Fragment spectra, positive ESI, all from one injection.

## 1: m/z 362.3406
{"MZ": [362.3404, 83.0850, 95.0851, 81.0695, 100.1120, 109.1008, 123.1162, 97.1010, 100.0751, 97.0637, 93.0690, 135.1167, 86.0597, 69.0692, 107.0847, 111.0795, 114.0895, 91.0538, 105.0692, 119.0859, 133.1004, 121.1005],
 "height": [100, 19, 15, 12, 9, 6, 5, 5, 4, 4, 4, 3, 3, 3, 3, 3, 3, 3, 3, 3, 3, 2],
 "annotation": ["C24H44NO+ precursor", "C6H11+", "C7H11+", "C6H9+", "C6H14N+", "C8H13+", "C9H15+", "C7H13+", "C5H10NO+", "C6H9O+", "C7H9+", "C10H15+", "C4H8NO+", "C5H9+", "C8H11+", "C7H11O+", "", "C7H7+", "C8H9+", "C9H11+", "C10H13+", "C9H13+"]}
ID: Likely formula C24H43NO ([M+H]+, ion C24H44NO+). (p = 0.96). It comes off at 16.7 min.

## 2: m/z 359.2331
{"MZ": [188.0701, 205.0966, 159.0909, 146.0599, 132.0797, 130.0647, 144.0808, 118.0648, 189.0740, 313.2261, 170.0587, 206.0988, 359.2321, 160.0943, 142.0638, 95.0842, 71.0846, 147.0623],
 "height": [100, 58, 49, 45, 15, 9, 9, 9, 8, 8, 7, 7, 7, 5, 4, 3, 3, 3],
 "annotation": ["C11H10NO2+ (C10H21NO lost)", "C11H13N2O2+ (C10H18O lost)", "C10H11N2+ tryptophan immonium", "C9H8NO+", "C9H10N+", "C9H8N+ indolylmethyl (quinolinium)", "C10H10N+", "C8H8N+", "", "C20H29N2O+ (CH2O2 lost)", "C11H8NO+ (C10H23NO2 lost)", "", "C21H31N2O3+ precursor", "", "", "", "", ""]}
ID: [M+H]+, C21H30N2O3, CCCCCCCCCC(=O)NC(Cc1c[nH]c2ccccc12)C(=O)O, C10:0 N-Acyl Tryptophan [level 2]. It comes off at 11.1 min.

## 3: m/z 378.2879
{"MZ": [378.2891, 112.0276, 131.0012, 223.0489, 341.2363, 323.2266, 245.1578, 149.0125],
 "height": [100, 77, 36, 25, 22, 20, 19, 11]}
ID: No confident match or formula. It comes off at 16.0 min.

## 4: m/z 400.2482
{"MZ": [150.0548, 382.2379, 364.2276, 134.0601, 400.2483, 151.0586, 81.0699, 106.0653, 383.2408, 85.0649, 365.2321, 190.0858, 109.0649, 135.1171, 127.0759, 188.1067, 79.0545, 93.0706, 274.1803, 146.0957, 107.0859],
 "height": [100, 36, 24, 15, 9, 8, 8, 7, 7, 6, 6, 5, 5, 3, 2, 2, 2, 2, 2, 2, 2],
 "annotation": ["C8H8NO2+", "C24H32NO3+ (H2O lost)", "C24H30NO2+ (2 H2O lost)", "C8H8NO+", "C24H34NO4+ precursor", "", "C6H9+", "C7H8N+", "", "C5H9O+", "", "C11H12NO2+", "C7H9O+", "", "", "", "", "", "", "", ""]}
ID: Likely formula C24H33NO4 ([M+H]+, ion C24H34NO4+). (p = 0.88). It comes off at 11.0 min.
Candidates for C24H33NO4 [M+H]+, with the chance of each: CC(=CCCC(C)=CCc1cc(C(=O)O)ccc1N)CCC=C(C)CCC(=O)O (in silico) 0.17 | none of these 0.83

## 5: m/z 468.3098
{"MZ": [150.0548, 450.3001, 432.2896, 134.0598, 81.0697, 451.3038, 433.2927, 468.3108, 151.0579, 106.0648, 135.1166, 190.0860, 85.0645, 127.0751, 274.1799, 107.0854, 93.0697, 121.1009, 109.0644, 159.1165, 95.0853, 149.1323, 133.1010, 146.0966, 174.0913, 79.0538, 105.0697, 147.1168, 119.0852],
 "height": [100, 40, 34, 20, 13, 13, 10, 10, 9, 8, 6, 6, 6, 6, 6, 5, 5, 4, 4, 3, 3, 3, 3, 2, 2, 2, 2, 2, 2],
 "annotation": ["C8H8NO2+", "C29H40NO3+ (H2O lost)", "C29H38NO2+ (2 H2O lost)", "C8H8NO+", "C6H9+", "", "", "C29H42NO4+ precursor", "", "C7H8N+", "C10H15+", "C11H12NO2+", "C5H9O+", "C7H11O2+", "C17H24NO2+ (C12H18O2 lost)", "C8H11+", "C7H9+", "C9H13+", "", "", "", "", "", "", "", "", "", "", ""]}
ID: Ion formula C29H42NO4+; adduct and structure open. Class: Prenol lipids. (p = 0.99). It comes off at 13.1 min.

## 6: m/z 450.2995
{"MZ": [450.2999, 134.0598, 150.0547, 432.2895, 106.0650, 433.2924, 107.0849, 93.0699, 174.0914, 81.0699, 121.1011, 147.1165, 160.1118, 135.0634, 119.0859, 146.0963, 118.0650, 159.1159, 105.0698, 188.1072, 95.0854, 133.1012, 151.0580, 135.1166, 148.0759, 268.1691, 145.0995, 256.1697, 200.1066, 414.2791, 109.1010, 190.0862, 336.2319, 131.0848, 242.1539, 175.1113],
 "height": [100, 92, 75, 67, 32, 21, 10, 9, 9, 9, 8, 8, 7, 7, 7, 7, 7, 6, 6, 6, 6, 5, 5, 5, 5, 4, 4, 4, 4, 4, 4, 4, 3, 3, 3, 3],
 "annotation": ["C29H40NO3+ precursor", "C8H8NO+", "C8H8NO2+", "C29H38NO2+ (H2O lost)", "C7H8N+", "", "C8H11+", "C7H9+", "C11H12NO+", "C6H9+", "C9H13+", "C11H15+", "C11H14N+", "", "C9H11+", "C10H12N+", "C8H8N+", "C12H15+", "C8H9+", "C12H14NO+", "C7H11+", "C10H13+", "", "C10H15+", "C9H10NO+", "C18H22NO+ (C11H18O2 lost)", "", "C17H22NO+ (C12H18O2 lost)", "C13H14NO+", "C29H36NO+ (2 H2O lost)", "C8H13+", "C11H12NO2+", "", "", "", ""]}
ID: Tentative composition C29H40NO3+. (p = 0.70). It comes off at 13.1 min.

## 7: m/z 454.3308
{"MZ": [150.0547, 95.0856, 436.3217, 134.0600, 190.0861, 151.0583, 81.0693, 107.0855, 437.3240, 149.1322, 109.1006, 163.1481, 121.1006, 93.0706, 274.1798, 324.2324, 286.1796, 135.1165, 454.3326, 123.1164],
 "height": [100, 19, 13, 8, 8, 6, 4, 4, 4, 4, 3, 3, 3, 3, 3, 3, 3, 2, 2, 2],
 "annotation": ["C8H8NO2+", "C7H11+", "C29H42NO2+ (H2O lost)", "C8H8NO+", "C11H12NO2+", "", "C6H9+", "C8H11+", "", "", "", "", "", "", "", "", "", "", "C29H44NO3+ precursor", ""]}
ID: Ion formula C29H44NO3+; adduct and structure open. Class: Prenol lipids. (p = 1.00). It comes off at 13.5 min.

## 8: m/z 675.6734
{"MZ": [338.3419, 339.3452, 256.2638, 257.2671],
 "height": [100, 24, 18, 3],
 "annotation": ["C22H44NO+", "", "C16H34NO+", ""]}
ID: Ion formula C44H87N2O2+; adduct and structure open. (p = 0.96). It comes off at 17.5 min.

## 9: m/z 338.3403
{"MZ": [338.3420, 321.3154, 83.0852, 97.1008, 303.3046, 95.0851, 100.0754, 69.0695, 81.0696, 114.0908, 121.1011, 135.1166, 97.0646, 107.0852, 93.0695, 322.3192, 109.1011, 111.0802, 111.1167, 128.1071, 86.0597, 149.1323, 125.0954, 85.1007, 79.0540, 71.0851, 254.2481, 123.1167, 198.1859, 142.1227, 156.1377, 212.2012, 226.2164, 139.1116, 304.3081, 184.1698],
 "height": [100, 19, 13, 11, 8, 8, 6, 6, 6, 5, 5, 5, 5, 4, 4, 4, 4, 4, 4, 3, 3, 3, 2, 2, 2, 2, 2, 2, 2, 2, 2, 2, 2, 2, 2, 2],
 "annotation": ["C22H44NO+ precursor", "C22H41O+ (NH3 lost)", "C6H11+", "C7H13+", "C22H39+ (H2O + NH3 lost)", "C7H11+", "C5H10NO+", "", "C6H9+", "C6H12NO+", "C9H13+", "C10H15+", "C6H9O+", "C8H11+", "C7H9+", "", "C8H13+", "C7H11O+", "C8H15+", "C7H14NO+", "C4H8NO+", "C11H17+ (C11H27NO lost)", "C8H13O+", "C6H13+", "", "", "C16H32NO+ (C6H12 lost)", "C9H15+", "C12H24NO+ (C10H20 lost)", "C8H16NO+ (C14H28 lost)", "C9H18NO+ (C13H26 lost)", "C13H26NO+ (C9H18 lost)", "C14H28NO+ (C8H16 lost)", "C9H15O+ (C13H29N lost)", "", "C11H22NO+ (C11H22 lost)"]}
ID: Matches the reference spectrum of FA 22:1 amide: C22H43NO, ion [M+H]+. It comes off at 17.8 min.

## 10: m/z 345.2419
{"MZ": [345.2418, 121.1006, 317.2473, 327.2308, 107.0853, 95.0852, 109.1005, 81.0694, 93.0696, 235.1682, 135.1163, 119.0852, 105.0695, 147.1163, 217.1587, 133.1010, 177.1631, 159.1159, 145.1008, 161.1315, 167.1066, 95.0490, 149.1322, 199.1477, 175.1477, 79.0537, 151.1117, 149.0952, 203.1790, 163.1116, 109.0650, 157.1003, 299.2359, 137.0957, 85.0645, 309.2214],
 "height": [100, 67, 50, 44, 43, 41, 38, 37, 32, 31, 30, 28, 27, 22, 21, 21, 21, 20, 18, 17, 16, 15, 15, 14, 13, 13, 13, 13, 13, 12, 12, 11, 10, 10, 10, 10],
 "annotation": ["C22H33O3+ precursor", "C9H13+", "C21H33O2+ (CO lost)", "C22H31O2+ (H2O lost)", "C8H11+", "C7H11+", "C8H13+", "C6H9+", "C7H9+", "C15H23O2+ (C7H10O lost)", "C10H15+", "C9H11+", "C8H9+", "C11H15+ (C11H18O3 lost)", "", "C10H13+", "C13H21+ (C9H12O3 lost)", "C12H15+ (C10H18O3 lost)", "C11H13+", "C12H17+ (C10H16O3 lost)", "C10H15O2+ (C12H18O lost)", "C6H7O+", "C11H17+ (C11H16O3 lost)", "C15H19+ (C7H14O3 lost)", "C13H19+ (C9H14O3 lost)", "C6H7+", "", "", "C15H23+ (C7H10O3 lost)", "", "", "C12H13+ (C10H20O3 lost)", "", "C9H13O+", "", ""]}
ID: Level 3: related to the [M+H-H2O]+ ion of Agatholal, C=C1CCC2C(C)(C=O)CCCC2(C)C1CCC(C)=CCO, with +C2H2O2 (+58.0055 Da). That gives C22H33O3+. The formula is firmer than the structure. It comes off at 12.3 min.

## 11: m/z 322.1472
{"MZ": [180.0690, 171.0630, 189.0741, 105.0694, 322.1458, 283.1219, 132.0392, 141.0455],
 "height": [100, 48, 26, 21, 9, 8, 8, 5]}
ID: No annotation. It comes off at 13.0 min.

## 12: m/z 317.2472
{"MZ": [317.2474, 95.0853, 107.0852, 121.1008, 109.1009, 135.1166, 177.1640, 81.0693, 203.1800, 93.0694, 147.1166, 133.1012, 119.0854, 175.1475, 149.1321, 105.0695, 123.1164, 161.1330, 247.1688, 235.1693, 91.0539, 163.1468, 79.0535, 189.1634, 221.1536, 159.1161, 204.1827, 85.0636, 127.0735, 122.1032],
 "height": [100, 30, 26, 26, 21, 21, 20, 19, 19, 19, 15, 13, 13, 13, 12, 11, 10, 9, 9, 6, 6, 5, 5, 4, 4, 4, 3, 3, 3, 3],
 "annotation": ["C21H33O2+ precursor", "C7H11+", "C8H11+", "C9H13+ (C12H20O2 lost)", "C8H13+", "C10H15+ (C11H18O2 lost)", "C13H21+ (C8H12O2 lost)", "C6H9+", "C15H23+ (C6H10O2 lost)", "C7H9+", "C11H15+ (C10H18O2 lost)", "C10H13+ (C11H20O2 lost)", "C9H11+ (C12H22O2 lost)", "C13H19+ (C8H14O2 lost)", "C11H17+ (C10H16O2 lost)", "C8H9+", "C9H15+ (C12H18O2 lost)", "C12H17+ (C9H16O2 lost)", "C16H23O2+ (C5H10 lost)", "C15H23O2+ (C6H10 lost)", "C7H7+", "C12H19+ (C9H14O2 lost)", "C6H7+", "C14H21+ (C7H12O2 lost)", "C14H21O2+ (C7H12 lost)", "C12H15+ (C9H18O2 lost)", "", "C5H9O+", "", ""]}
ID: Ion formula C21H33O2+; adduct and structure open. (p = 1.00). It comes off at 12.3 min.

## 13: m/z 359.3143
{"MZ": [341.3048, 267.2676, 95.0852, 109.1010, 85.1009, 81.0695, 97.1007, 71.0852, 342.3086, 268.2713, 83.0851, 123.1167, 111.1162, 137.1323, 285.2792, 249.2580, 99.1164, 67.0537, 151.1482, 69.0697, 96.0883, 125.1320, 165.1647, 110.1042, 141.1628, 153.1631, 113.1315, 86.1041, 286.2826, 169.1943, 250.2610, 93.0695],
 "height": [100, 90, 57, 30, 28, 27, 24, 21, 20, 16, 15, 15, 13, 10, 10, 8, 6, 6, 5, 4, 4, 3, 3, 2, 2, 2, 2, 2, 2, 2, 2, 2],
 "annotation": ["C21H41O3+ (H2O lost)", "C18H35O+ (C3H8O3 lost)", "C7H11+", "C8H13+", "C6H13+", "C6H9+", "C7H13+", "C5H11+", "", "", "C6H11+", "C9H15+", "C8H15+", "C10H17+", "C18H37O2+ (C3H6O2 lost)", "C18H33+ (C3H10O4 lost)", "C7H15+", "C5H7+", "C11H19+", "C5H9+", "", "C9H17+", "", "", "", "", "", "", "", "", "", ""]}
ID: C21H42O4, seen as [M+H]+: MG 18:0. It comes off at 16.3 min.

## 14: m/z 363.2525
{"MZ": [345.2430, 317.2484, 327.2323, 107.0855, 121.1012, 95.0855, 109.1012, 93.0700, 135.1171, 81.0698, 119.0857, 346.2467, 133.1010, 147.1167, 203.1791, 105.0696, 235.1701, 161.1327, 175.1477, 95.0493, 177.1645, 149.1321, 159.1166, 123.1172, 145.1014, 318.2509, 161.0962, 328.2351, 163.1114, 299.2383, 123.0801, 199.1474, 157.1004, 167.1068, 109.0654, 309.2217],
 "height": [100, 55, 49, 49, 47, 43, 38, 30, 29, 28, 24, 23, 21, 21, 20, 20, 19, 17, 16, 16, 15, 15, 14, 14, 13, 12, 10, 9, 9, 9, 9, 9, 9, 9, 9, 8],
 "annotation": ["C22H33O3+ (H2O lost)", "C21H33O2+ (CH2O2 lost)", "C22H31O2+ (2 H2O lost)", "C8H11+", "C9H13+", "C7H11+", "C8H13+", "C7H9+", "C10H15+", "C6H9+", "C9H11+", "", "C10H13+", "C11H15+", "C15H23+ (C7H12O4 lost)", "C8H9+", "C15H23O2+ (C7H12O2 lost)", "C12H17+", "C13H19+ (C9H16O4 lost)", "C6H7O+", "", "C11H17+", "C12H15+", "C9H15+", "C11H13+", "", "C11H13O+", "", "", "", "", "", "", "C10H15O2+ (C12H20O2 lost)", "", ""]}
ID: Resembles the [M+H]+ spectrum of copalic acid (C=C1CCC2C(C)(C)CCCC2(C)C1CCC(C)=CC(=O)O, m/z 305.2475); the precursor differs by +C2H2O2. Ion C22H35O4+, neutral C22H34O4. The link is tentative. It comes off at 12.4 min.

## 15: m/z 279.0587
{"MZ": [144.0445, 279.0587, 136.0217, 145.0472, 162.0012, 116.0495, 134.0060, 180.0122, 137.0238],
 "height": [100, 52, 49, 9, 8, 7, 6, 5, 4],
 "annotation": ["C9H6NO+ (C7H5NS lost)", "C16H11N2OS+ precursor", "C7H6NS+ (C9H5NO lost)", "", "", "C8H6N+ (C8H5NOS lost)", "C7H4NS+ (C9H7NO lost)", "", ""]}
ID: Likely formula C16H10N2OS ([M+H]+, ion C16H11N2OS+). (p = 0.99). It comes off at 10.9 min.
Candidates for C16H10N2OS [M+H]+, with the chance of each: O=C(c1nc2ccccc2s1)c1c[nH]c2ccccc12 (in silico) 0.21 | none of these 0.79

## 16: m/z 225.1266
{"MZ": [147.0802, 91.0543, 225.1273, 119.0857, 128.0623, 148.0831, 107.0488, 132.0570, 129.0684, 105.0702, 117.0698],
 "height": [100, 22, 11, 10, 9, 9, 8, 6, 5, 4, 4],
 "annotation": ["C10H11O+ (C6H6 lost)", "C7H7+ (C9H10O lost)", "C16H17O+ precursor", "C9H11+ (C7H6O lost)", "", "", "C7H7O+ (C9H10 lost)", "", "", "C8H9+ (C8H8O lost)", "C9H9+ (C7H8O lost)"]}
ID: Ion formula C16H17O+; adduct and structure open. (p = 1.00). It comes off at 13.5 min.

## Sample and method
Organism or sample type: Burkholderia
Acquired on: impact
Sample: time: 48 h; strain: Burkholderia thailandensis E264; extract: solid-phase extraction; medium: LB
Data set: Burkholderia trimethoprim LB
